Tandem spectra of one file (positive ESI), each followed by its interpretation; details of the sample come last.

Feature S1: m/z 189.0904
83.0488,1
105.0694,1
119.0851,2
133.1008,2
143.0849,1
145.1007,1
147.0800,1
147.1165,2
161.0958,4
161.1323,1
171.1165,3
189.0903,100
Composition C12H13O2+; not identified further. Estimated probability 1.00. Elutes at 7.9 min.

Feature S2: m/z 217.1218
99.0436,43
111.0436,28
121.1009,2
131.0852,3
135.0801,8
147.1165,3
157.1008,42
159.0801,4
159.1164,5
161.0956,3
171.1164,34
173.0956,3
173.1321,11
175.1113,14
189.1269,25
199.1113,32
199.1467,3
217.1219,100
Composition C14H17O2+; not identified further. Estimated probability 1.00. Elutes at 7.9 min.

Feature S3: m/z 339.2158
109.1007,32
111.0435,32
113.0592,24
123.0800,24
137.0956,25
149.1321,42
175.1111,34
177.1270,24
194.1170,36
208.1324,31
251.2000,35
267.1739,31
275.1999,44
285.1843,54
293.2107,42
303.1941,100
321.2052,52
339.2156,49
Composition C19H31O5+; not identified further. Estimated probability 1.00. Elutes at 7.9 min.

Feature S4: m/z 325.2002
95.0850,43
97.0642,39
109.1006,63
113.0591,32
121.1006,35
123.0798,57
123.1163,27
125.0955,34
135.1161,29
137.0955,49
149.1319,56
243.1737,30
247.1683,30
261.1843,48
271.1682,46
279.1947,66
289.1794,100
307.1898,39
Composition C18H29O5+; not identified further. Estimated probability 0.99. Elutes at 8.0 min.

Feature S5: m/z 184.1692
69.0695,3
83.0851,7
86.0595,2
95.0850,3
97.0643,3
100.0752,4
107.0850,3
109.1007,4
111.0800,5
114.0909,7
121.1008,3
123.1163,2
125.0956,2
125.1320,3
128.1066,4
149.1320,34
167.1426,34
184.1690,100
Composition C11H22NO+; not identified further. Estimated probability 1.00. Elutes at 8.0 min.
Possible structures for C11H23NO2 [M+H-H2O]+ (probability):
3-hydroxyundecanamide, CCCCCCCCC(O)CC(N)=O (0.05)
none of these (0.95)

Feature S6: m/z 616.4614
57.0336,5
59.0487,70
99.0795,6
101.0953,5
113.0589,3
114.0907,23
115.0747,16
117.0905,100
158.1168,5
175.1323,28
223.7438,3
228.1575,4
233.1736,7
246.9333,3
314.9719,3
Composition C30H66NO11+; not identified further. Class: Organooxygen compounds. Estimated probability 0.99. Elutes at 8.1 min.

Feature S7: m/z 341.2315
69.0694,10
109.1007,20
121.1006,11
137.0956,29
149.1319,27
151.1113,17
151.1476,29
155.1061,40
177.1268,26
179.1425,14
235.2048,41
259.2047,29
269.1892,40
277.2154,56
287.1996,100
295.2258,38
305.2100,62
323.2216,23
Composition C19H33O5+; not identified further. Estimated probability 0.92. Elutes at 8.2 min.

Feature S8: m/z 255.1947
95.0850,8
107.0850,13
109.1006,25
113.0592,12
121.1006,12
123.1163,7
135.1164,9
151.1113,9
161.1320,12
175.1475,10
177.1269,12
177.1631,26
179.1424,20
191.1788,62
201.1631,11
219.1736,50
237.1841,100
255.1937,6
Composition C15H27O3+; not identified further. Estimated probability 1.00. Elutes at 8.2 min.

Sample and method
Source given for the study: environmental samples
Instrument: Q Exactive
Material: deep seawater dissolved organic matter
Setting: GOSHIP cruise, Pacific, deep water (>500 m)
Study: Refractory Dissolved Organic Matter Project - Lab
